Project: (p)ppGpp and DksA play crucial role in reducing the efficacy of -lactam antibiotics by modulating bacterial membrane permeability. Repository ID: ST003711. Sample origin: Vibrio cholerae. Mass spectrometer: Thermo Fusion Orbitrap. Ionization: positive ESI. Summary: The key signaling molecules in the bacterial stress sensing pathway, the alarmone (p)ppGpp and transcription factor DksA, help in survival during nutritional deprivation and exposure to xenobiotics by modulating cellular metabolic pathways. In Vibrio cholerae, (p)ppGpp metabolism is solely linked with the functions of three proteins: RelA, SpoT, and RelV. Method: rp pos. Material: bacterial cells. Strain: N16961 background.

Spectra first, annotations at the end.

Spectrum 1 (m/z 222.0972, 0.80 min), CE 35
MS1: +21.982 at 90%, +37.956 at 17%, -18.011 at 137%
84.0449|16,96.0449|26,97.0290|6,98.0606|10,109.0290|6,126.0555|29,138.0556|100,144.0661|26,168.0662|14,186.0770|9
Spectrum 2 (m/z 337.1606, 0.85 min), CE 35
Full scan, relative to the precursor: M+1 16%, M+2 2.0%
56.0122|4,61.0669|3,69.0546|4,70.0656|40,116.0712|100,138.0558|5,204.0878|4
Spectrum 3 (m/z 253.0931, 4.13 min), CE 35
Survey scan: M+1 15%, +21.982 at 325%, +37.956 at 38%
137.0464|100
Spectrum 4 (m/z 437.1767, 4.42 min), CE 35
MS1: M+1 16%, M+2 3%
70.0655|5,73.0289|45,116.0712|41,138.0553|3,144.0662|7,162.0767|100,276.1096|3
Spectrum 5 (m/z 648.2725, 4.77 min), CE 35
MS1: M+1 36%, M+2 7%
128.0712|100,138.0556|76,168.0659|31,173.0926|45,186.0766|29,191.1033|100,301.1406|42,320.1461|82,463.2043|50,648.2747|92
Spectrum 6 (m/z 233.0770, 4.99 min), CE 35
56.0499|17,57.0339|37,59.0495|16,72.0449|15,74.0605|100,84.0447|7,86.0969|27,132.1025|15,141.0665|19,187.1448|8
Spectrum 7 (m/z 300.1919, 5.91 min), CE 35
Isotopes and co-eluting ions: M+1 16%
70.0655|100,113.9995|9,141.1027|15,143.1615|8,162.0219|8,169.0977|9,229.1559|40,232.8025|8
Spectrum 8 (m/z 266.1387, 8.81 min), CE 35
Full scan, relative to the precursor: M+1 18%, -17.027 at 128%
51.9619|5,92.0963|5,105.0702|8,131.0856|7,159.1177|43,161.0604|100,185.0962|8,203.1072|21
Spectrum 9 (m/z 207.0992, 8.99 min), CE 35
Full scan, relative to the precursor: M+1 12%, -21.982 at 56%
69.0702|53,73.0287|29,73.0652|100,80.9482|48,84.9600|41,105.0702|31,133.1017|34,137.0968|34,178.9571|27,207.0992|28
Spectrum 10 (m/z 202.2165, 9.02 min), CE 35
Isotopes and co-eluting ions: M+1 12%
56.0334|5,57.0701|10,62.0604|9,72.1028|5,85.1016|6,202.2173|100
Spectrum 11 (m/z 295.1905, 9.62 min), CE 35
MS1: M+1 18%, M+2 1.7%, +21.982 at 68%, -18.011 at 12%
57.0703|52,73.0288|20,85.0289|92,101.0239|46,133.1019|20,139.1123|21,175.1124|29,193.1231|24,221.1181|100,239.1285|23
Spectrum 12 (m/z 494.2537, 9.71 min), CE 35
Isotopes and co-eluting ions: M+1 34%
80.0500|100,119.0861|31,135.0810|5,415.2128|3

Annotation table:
1 (222.0972): N-acetylglucosamine, C8H15NO6, [M+H]+, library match (level 2). SMILES CC(O)=NC1C(O)OC(CO)C(O)C1O Could also be N-Acetyl-D-Mannosamine (CC(=O)NC(C=O)C(O)C(O)C(O)CO). Belongs to Organic oxygen compounds > Organooxygen compounds.
Annotated peaks: 168.0662 C8H10NO3+; 144.0661 C6H10NO3+; 138.0556 C7H8NO2+; 126.0555 C6H8NO2+; 109.0290 C6H5O2+; 98.0606 C5H8NO+; 97.0290 C5H5O2+; 96.0449 C5H6NO+; 84.0449 C4H6NO+
2 (337.1606): Tentative composition C13H25N2O8+.
Chance of each structure for C13H24N2O8 [M+H]+: CC(=O)NC1C(O)OC(CO)C(O)C1OC(C)CNCC(=O)O, p=0.43; something else, p=0.57
Annotated peaks: 204.0878 C8H14NO5+; 138.0558 C7H8NO2+; 116.0712 C5H10NO2+; 70.0656 C4H8N+
3 (253.0931): Putatively Deoxyinosine (C10H12N4O4, [M+H]+): O=c1[nH]cnc2c1ncn2C1CC(O)C(CO)O1. Compound class: Purine nucleosides.
Annotated peaks: 137.0464 C5H5N4O+
4 (437.1767): Best formula C17H28N2O11 as [M+H]+; not identified further.
Annotated peaks: 162.0767 C6H12NO4+; 144.0662 C6H10NO3+; 116.0712 C5H10NO2+; 73.0289 C3H5O2+; 70.0655 C4H8N+
5 (648.2725): Likely formula C26H41N5O14 ([M+H]+, ion C26H42N5O14+).
Chance of each structure: CC(=O)NC1C2OCC(O2)C(O)C1OC(C)C(=O)NC(C)C(=O)NC(CCC(=O)NC(CCCC(N)C(=O)O)C(=O)O)C(=O)O as [M+H]+, p=0.21; CC(=O)NC1C(O)OC(CO)C(O)C1OC(C)C(=O)NC(C)C(=O)NC(CCC(=O)NC(CCCC(N)C(=O)O)C(=O)O)C(=O)O as [M+H-H2O]+, p=0.13; something else, p=0.66
Annotated peaks: 648.2747 C26H42N5O14+ precursor; 320.1461 C12H22N3O7+; 301.1406 C13H21N2O6+; 191.1033 C7H15N2O4+; 186.0766 C8H12NO4+; 173.0926 C7H13N2O3+; 168.0659 C8H10NO3+; 138.0556 C7H8NO2+; 128.0712 C6H10NO2+
6 (233.0770): Ion formula C8H13N2O6+; adduct and structure open. Class: Carboxylic acids and derivatives.
Chance of each structure for C8H12N2O6 [M+H]+: CC(NC(=O)C(=O)NC(C)C(=O)O)C(=O)O, p=0.18; something else, p=0.82
Annotated peaks: 141.0665 C6H9N2O2+; 86.0969 C5H12N+; 84.0447 C4H6NO+; 74.0605 C3H8NO+; 72.0449 C3H6NO+; 59.0495 C3H7O+; 57.0339 C3H5O+; 56.0499 C3H6N+
7 (300.1919): Likely formula C14H25N3O4 ([M+H]+, ion C14H26N3O4+).
Chance of each structure for C14H25N3O4 [M+H]+: Ala-Pro-Ile, CCC(C)C(NC(=O)C1CCCN1C(=O)C(C)N)C(=O)O, p=0.48; Ala-Pro-Leu, CC(C)CC(NC(=O)C1CCCN1C(=O)C(C)N)C(=O)O, p=0.12; something else, p=0.40
Annotated peaks: 229.1559 C11H21N2O3+; 169.0977 C8H13N2O2+; 141.1027 C7H13N2O+; 70.0655 C4H8N+
8 (266.1387): Likely formula C14H16O4 ([M+NH4]+, ion C14H20NO4+).
Annotated peaks: 203.1072 C13H15O2+; 185.0962 C13H13O+; 161.0604 C10H9O2+; 159.1177 C12H15+; 131.0856 C10H11+; 105.0702 C8H9+
9 (207.0992): Ion formula C10H16NaO3+; adduct and structure open. Another ion of the same compound would help confirm this.
Annotated peaks: 207.0992 C10H16NaO3+ precursor; 137.0968 C9H13O+; 133.1017 C10H13+; 105.0702 C8H9+; 73.0652 C4H9O+; 73.0287 C3H5O2+; 69.0702 C5H9+
10 (202.2165): Ion formula C12H28NO+; adduct and structure open.
Chance of each structure for C12H27NO [M+H]+: CC(C)C(C)(C)OCCNC(C)(C)C, p=0.12; 2-methyl-N-[2-(3-methylpentan-3-yloxy)ethyl]propan-2-amine, CCC(C)(CC)OCCNC(C)(C)C, p=0.06; something else, p=0.82
Annotated peaks: 202.2173 C12H28NO+ precursor; 85.1016 C6H13+; 62.0604 C2H8NO+; 57.0701 C4H9+
11 (295.1905): Ion formula C17H27O4+; adduct and structure open.
Annotated peaks: 239.1285 C13H19O4+; 221.1181 C13H17O3+; 193.1231 C12H17O2+; 175.1124 C12H15O+; 139.1123 C9H15O+; 133.1019 C10H13+; 101.0239 C4H5O3+; 85.0289 C4H5O2+; 73.0288 C3H5O2+; 57.0703 C4H9+
12 (494.2537): Precursor ion composition C29H36NO6+; no structure assigned.
Annotated peaks: 135.0810 C9H11O+; 119.0861 C9H11+; 80.0500 C5H6N+
